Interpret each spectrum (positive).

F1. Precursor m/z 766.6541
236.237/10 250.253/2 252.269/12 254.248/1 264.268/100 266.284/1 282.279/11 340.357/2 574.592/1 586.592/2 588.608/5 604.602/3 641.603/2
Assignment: C46H88NO7+; most likely C46H89NO8 as [M+H-H2O]+. No structure assigned. Likely class: Sphingolipids. Confidence 0.98. It comes off at 1417 s.
Peaks: 236.237: C16H30N+ | 252.269: C17H34N+ | 264.268: C18H34N+ | 282.279: C18H36NO+ | 588.608: C40H78NO+

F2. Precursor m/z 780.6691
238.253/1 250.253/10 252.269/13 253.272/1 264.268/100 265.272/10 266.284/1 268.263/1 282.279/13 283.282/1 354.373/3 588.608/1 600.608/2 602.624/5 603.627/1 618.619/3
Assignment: C47H90NO7+; most likely C47H91NO8 as [M+H-H2O]+. No structure assigned. Confidence 0.99. It comes off at 1441 s.
Peaks: 250.253: C17H32N+ | 252.269: C17H34N+ | 264.268: C18H34N+ | 282.279: C18H36NO+ | 602.624: C41H80NO+

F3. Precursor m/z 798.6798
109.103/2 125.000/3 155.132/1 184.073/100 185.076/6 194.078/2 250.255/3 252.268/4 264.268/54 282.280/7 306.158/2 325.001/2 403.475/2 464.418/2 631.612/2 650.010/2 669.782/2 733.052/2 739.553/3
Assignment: Fragments are those of a hexosylceramide. Mass fits HexCer 18:1;O2/23:0, C47H91NO8, as [M+H]+. It comes off at 1442 s.
Peaks: 264.268: C18H34N+ | 282.280: C18H36NO+

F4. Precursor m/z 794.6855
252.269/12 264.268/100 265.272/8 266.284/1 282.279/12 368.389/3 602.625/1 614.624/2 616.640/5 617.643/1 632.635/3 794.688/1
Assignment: C48H92NO7+; most likely C48H93NO8 as [M+H-H2O]+. No structure assigned. Confidence 0.99. It comes off at 1468 s.
Peaks: 252.269: C17H34N+ | 264.268: C18H34N+ | 282.279: C18H36NO+ | 616.640: C42H82NO+ | 794.688: precursor

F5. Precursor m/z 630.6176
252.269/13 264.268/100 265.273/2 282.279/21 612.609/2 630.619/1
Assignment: Fragments are those of a ceramide. Mass fits Cer 18:1;O2/24:1, C42H81NO3, as [M+H-H2O]+. It comes off at 1469 s.
Peaks: 252.269: C17H34N+ | 264.268: C18H34N+ | 282.279: C18H36NO+ | 630.619: precursor

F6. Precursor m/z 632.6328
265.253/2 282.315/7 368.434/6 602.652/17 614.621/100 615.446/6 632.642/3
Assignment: Best ion formula, uncertain: C42H82NO2+. Confidence 0.61. It comes off at 1518 s.
Peaks: 282.315: C19H40N+ | 614.621: C42H80NO+

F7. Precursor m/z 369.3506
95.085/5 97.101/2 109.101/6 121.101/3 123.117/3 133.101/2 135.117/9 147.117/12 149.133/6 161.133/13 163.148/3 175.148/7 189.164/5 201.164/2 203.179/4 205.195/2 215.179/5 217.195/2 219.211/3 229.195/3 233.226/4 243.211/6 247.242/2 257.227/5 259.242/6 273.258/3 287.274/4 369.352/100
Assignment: The ion is C27H45+. Confidence 1.00. It comes off at 1525 s.
Peaks: 95.085: C7H11+ | 97.101: C7H13+ | 109.101: C8H13+ | 121.101: C9H13+ | 123.117: C9H15+ | 133.101: C10H13+ | 135.117: C10H15+ | 147.117: C11H15+ | 149.133: C11H17+ | 161.133: C12H17+ | 163.148: C12H19+ | 175.148: C13H19+ | 189.164: C14H21+ | 201.164: C15H21+ | 203.179: C15H23+ | 205.195: C15H25+ | 215.179: C16H23+ | 217.195: C16H25+ | 219.211: C16H27+ | 229.195: C17H25+ | 233.226: C17H29+ | 243.211: C18H27+ | 247.242: C18H31+ | 257.227: C19H29+ | 259.242: C19H31+ | 273.258: C20H33+ | 287.274: C21H35+ | 369.352: precursor

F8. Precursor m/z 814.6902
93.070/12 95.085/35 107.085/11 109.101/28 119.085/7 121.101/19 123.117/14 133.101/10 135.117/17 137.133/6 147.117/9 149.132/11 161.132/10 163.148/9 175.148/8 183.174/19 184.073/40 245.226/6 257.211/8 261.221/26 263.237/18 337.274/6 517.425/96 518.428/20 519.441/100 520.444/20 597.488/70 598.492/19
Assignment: Level 3: TG 48:5 | C51H88O6 | [M+NH4]+. It comes off at 1542 s.
Peaks: 93.070: C7H9+ | 95.085: C7H11+ | 107.085: C8H11+ | 109.101: C8H13+ | 119.085: C9H11+ | 121.101: C9H13+ | 123.117: C9H15+ | 133.101: C10H13+ | 135.117: C10H15+ | 137.133: C10H17+ | 147.117: C11H15+ | 149.132: C11H17+ | 161.132: C12H17+ | 163.148: C12H19+ | 175.148: C13H19+ | 183.174: C12H23O+ | 245.226: C18H29+ | 257.211: C15H29O3+ | 261.221: C18H29O+ | 263.237: C18H31O+ | 337.274: C21H37O3+ | 517.425: C33H57O4+ | 519.441: C33H59O4+ | 597.488: C39H65O4+

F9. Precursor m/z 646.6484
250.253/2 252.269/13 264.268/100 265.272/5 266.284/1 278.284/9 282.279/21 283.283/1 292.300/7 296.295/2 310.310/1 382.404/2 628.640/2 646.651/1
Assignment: Lipid: Cer 18:1;O2/25:0 (C43H85NO3, [M+H-H2O]+). It comes off at 1543 s.
Peaks: 252.269: C17H34N+ | 264.268: C18H34N+ | 278.284: C19H36N+ | 282.279: C18H36NO+ | 292.300: C20H38N+ | 646.651: precursor

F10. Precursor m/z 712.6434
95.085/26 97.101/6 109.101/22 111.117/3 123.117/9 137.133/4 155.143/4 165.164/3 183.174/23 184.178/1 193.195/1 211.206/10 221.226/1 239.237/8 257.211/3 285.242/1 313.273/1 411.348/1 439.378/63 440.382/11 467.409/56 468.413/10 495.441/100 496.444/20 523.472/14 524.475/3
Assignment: [M+NH4]+ of TG 40:0, C43H82O6 (rule-based lipid annotation). It comes off at 1558 s.
Peaks: 95.085: C7H11+ | 97.101: C7H13+ | 109.101: C8H13+ | 123.117: C9H15+ | 137.133: C10H17+ | 155.143: C10H19O+ | 183.174: C12H23O+ | 211.206: C14H27O+ | 239.237: C16H31O+ | 439.378: C27H51O4+ | 467.409: C29H55O4+ | 495.441: C31H59O4+ | 523.472: C33H63O4+

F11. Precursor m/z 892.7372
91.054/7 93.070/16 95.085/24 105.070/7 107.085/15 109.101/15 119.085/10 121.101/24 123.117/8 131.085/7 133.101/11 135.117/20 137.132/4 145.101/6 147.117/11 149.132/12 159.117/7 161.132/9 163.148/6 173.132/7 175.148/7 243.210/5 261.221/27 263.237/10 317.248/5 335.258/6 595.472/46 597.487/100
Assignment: Level 3: TG 54:8 | C57H94O6 | [M+NH4]+. Sum composition; the individual chains are not resolved. It comes off at 1561 s.
Peaks: 91.054: C7H7+ | 93.070: C7H9+ | 95.085: C7H11+ | 105.070: C8H9+ | 107.085: C8H11+ | 109.101: C8H13+ | 119.085: C9H11+ | 121.101: C9H13+ | 123.117: C9H15+ | 131.085: C10H11+ | 133.101: C10H13+ | 135.117: C10H15+ | 145.101: C11H13+ | 147.117: C11H15+ | 149.132: C11H17+ | 159.117: C12H15+ | 161.132: C12H17+ | 163.148: C12H19+ | 173.132: C13H17+ | 175.148: C13H19+ | 243.210: C18H27+ | 261.221: C18H29O+ | 263.237: C18H31O+ | 317.248: C21H33O2+ | 335.258: C21H35O3+ | 595.472: C39H63O4+ | 597.487: C39H65O4+

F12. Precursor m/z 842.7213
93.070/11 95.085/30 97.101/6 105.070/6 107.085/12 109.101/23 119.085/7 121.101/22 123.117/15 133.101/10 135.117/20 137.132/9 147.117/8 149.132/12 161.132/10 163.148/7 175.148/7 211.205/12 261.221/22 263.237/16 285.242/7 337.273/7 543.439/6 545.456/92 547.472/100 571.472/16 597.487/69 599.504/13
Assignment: Lipid: TG 50:5 (C53H92O6, [M+NH4]+). It comes off at 1581 s.
Peaks: 93.070: C7H9+ | 95.085: C7H11+ | 97.101: C7H13+ | 105.070: C8H9+ | 107.085: C8H11+ | 109.101: C8H13+ | 119.085: C9H11+ | 121.101: C9H13+ | 123.117: C9H15+ | 133.101: C10H13+ | 135.117: C10H15+ | 137.132: C10H17+ | 147.117: C11H15+ | 149.132: C11H17+ | 161.132: C12H17+ | 163.148: C12H19+ | 175.148: C13H19+ | 211.205: C14H27O+ | 261.221: C18H29O+ | 263.237: C18H31O+ | 285.242: C17H33O3+ | 337.273: C21H37O3+ | 543.439: C35H59O4+ | 545.456: C35H61O4+ | 547.472: C35H63O4+ | 571.472: C37H63O4+ | 597.487: C39H65O4+ | 599.504: C39H67O4+

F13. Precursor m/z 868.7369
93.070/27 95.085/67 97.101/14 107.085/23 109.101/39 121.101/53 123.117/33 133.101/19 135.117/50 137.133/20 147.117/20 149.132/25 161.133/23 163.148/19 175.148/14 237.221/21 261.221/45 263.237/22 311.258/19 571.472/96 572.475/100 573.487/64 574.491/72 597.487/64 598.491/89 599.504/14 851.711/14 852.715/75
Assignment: [M+NH4]+ of TG 52:6, C55H94O6 (rule-based lipid annotation). Sum composition; the individual chains are not resolved. It comes off at 1582 s.
Peaks: 93.070: C7H9+ | 95.085: C7H11+ | 97.101: C7H13+ | 107.085: C8H11+ | 109.101: C8H13+ | 121.101: C9H13+ | 123.117: C9H15+ | 133.101: C10H13+ | 135.117: C10H15+ | 137.133: C10H17+ | 147.117: C11H15+ | 149.132: C11H17+ | 161.133: C12H17+ | 163.148: C12H19+ | 175.148: C13H19+ | 237.221: C16H29O+ | 261.221: C18H29O+ | 263.237: C18H31O+ | 311.258: C19H35O3+ | 571.472: C37H63O4+ | 573.487: C37H65O4+ | 597.487: C39H65O4+ | 599.504: C39H67O4+ | 851.711: C55H95O6+

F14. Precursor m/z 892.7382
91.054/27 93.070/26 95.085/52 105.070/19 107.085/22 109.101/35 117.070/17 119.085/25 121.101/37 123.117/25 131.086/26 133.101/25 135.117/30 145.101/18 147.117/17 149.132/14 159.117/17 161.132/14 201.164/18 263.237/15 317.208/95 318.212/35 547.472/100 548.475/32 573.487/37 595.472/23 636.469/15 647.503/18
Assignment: triacylglycerol; TG 54:8; C57H94O6; [M+NH4]+. It comes off at 1583 s.
Peaks: 91.054: C7H7+ | 93.070: C7H9+ | 95.085: C7H11+ | 105.070: C8H9+ | 107.085: C8H11+ | 109.101: C8H13+ | 117.070: C9H9+ | 119.085: C9H11+ | 121.101: C9H13+ | 123.117: C9H15+ | 131.086: C10H11+ | 133.101: C10H13+ | 135.117: C10H15+ | 145.101: C11H13+ | 147.117: C11H15+ | 149.132: C11H17+ | 159.117: C12H15+ | 161.132: C12H17+ | 201.164: C15H21+ | 263.237: C18H31O+ | 547.472: C35H63O4+ | 573.487: C37H65O4+ | 595.472: C39H63O4+ | 647.503: C43H67O4+

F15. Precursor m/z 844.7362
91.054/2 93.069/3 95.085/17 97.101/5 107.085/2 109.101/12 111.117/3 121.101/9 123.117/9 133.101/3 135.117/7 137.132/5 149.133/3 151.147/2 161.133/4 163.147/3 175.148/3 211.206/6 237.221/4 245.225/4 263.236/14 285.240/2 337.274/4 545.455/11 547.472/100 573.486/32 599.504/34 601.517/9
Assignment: triacylglycerol; TG 50:4; C53H94O6; [M+NH4]+. It comes off at 1606 s.
Peaks: 95.085: C7H11+ | 97.101: C7H13+ | 109.101: C8H13+ | 121.101: C9H13+ | 123.117: C9H15+ | 135.117: C10H15+ | 137.132: C10H17+ | 161.133: C12H17+ | 211.206: C14H27O+ | 237.221: C16H29O+ | 245.225: C18H29+ | 263.236: C18H31O+ | 545.455: C35H61O4+ | 547.472: C35H63O4+ | 573.486: C37H65O4+ | 599.504: C39H67O4+ | 601.517: C39H69O4+

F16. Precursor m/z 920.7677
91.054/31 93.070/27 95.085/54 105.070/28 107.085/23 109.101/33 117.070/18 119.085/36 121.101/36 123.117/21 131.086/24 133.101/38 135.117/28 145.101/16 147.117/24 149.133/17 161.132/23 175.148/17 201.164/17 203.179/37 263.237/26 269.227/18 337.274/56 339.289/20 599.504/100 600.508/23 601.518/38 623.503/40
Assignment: [M+NH4]+ of TG 56:8, C59H98O6 (rule-based lipid annotation). It comes off at 1607 s.
Peaks: 91.054: C7H7+ | 93.070: C7H9+ | 95.085: C7H11+ | 105.070: C8H9+ | 107.085: C8H11+ | 109.101: C8H13+ | 117.070: C9H9+ | 119.085: C9H11+ | 121.101: C9H13+ | 123.117: C9H15+ | 131.086: C10H11+ | 133.101: C10H13+ | 135.117: C10H15+ | 145.101: C11H13+ | 147.117: C11H15+ | 149.133: C11H17+ | 161.132: C12H17+ | 175.148: C13H19+ | 201.164: C15H21+ | 203.179: C15H23+ | 263.237: C18H31O+ | 269.227: C20H29+ | 337.274: C21H37O3+ | 339.289: C21H39O3+ | 599.504: C39H67O4+ | 601.518: C39H69O4+ | 623.503: C41H67O4+

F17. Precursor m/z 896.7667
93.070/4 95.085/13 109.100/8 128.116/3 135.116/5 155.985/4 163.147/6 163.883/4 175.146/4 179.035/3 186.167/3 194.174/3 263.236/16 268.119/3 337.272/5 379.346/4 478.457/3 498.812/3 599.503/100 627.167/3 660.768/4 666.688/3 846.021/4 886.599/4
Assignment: [M+NH4]+ of TG 54:6, C57H98O6 (rule-based lipid annotation). It comes off at 1611 s.
Peaks: 95.085: C7H11+ | 109.100: C8H13+ | 135.116: C10H15+ | 163.147: C12H19+ | 263.236: C18H31O+ | 337.272: C21H37O3+ | 599.503: C39H67O4+

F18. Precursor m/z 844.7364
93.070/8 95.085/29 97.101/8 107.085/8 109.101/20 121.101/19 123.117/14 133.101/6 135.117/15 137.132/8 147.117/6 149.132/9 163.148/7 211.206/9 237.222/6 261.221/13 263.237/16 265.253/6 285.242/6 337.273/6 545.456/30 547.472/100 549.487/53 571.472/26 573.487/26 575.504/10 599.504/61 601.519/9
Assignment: Lipid: TG 50:4 (C53H94O6, [M+NH4]+). It comes off at 1613 s.
Peaks: 93.070: C7H9+ | 95.085: C7H11+ | 97.101: C7H13+ | 107.085: C8H11+ | 109.101: C8H13+ | 121.101: C9H13+ | 123.117: C9H15+ | 133.101: C10H13+ | 135.117: C10H15+ | 137.132: C10H17+ | 147.117: C11H15+ | 149.132: C11H17+ | 163.148: C12H19+ | 211.206: C14H27O+ | 237.222: C16H29O+ | 261.221: C18H29O+ | 263.237: C18H31O+ | 265.253: C18H33O+ | 285.242: C17H33O3+ | 337.273: C21H37O3+ | 545.456: C35H61O4+ | 547.472: C35H63O4+ | 549.487: C35H65O4+ | 571.472: C37H63O4+ | 573.487: C37H65O4+ | 575.504: C37H67O4+ | 599.504: C39H67O4+ | 601.519: C39H69O4+

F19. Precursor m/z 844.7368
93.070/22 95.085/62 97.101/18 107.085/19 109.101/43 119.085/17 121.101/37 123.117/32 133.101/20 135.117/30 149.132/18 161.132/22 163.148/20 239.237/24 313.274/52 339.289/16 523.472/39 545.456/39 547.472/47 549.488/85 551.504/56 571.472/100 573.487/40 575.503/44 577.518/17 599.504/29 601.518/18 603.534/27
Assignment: [M+NH4]+ of TG 50:4, C53H94O6 (rule-based lipid annotation). It comes off at 1624 s.
Peaks: 93.070: C7H9+ | 95.085: C7H11+ | 97.101: C7H13+ | 107.085: C8H11+ | 109.101: C8H13+ | 119.085: C9H11+ | 121.101: C9H13+ | 123.117: C9H15+ | 133.101: C10H13+ | 135.117: C10H15+ | 149.132: C11H17+ | 161.132: C12H17+ | 163.148: C12H19+ | 239.237: C16H31O+ | 313.274: C19H37O3+ | 339.289: C21H39O3+ | 523.472: C33H63O4+ | 545.456: C35H61O4+ | 547.472: C35H63O4+ | 549.488: C35H65O4+ | 551.504: C35H67O4+ | 571.472: C37H63O4+ | 573.487: C37H65O4+ | 575.503: C37H67O4+ | 577.518: C37H69O4+ | 599.504: C39H67O4+ | 601.518: C39H69O4+ | 603.534: C39H71O4+

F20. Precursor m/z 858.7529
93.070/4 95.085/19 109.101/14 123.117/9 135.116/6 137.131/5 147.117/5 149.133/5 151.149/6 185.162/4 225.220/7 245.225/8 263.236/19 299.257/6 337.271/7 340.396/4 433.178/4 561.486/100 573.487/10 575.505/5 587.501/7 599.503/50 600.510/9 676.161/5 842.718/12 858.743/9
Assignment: [M+NH4]+ of TG 51:4, C54H96O6 (rule-based lipid annotation). It comes off at 1624 s.
Peaks: 93.070: C7H9+ | 95.085: C7H11+ | 109.101: C8H13+ | 123.117: C9H15+ | 135.116: C10H15+ | 147.117: C11H15+ | 149.133: C11H17+ | 151.149: C11H19+ | 225.220: C15H29O+ | 263.236: C18H31O+ | 299.257: C18H35O3+ | 561.486: C36H65O4+ | 573.487: C37H65O4+ | 575.505: C37H67O4+ | 587.501: C38H67O4+ | 599.503: C39H67O4+

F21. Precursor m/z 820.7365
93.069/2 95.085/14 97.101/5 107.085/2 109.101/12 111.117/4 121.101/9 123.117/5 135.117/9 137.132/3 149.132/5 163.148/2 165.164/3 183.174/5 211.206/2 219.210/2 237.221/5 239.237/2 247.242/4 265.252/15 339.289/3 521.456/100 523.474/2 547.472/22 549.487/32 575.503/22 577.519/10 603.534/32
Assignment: [M+NH4]+ of TG 48:2, C51H94O6 (rule-based lipid annotation). It comes off at 1631 s.
Peaks: 95.085: C7H11+ | 97.101: C7H13+ | 109.101: C8H13+ | 111.117: C8H15+ | 121.101: C9H13+ | 123.117: C9H15+ | 135.117: C10H15+ | 149.132: C11H17+ | 183.174: C12H23O+ | 237.221: C16H29O+ | 247.242: C18H31+ | 265.252: C18H33O+ | 521.456: C33H61O4+ | 547.472: C35H63O4+ | 549.487: C35H65O4+ | 575.503: C37H67O4+ | 577.519: C37H69O4+ | 603.534: C39H71O4+

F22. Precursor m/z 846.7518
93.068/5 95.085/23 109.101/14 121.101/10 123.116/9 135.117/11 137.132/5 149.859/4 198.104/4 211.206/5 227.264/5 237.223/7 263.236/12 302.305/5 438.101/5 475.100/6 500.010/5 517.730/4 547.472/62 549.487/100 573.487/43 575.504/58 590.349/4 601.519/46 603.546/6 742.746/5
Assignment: [M+NH4]+ of TG 50:3, C53H96O6 (rule-based lipid annotation). It comes off at 1633 s.
Peaks: 95.085: C7H11+ | 109.101: C8H13+ | 121.101: C9H13+ | 123.116: C9H15+ | 135.117: C10H15+ | 137.132: C10H17+ | 211.206: C14H27O+ | 263.236: C18H31O+ | 302.305: C18H40NO2+ | 547.472: C35H63O4+ | 549.487: C35H65O4+ | 573.487: C37H65O4+ | 575.504: C37H67O4+ | 601.519: C39H69O4+ | 742.746: C50H96NO2+

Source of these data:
MS platform: LTQ Velos ETD
Run type: pooled QC
Method: LC-MS/MS lipidomics positive mode
Study: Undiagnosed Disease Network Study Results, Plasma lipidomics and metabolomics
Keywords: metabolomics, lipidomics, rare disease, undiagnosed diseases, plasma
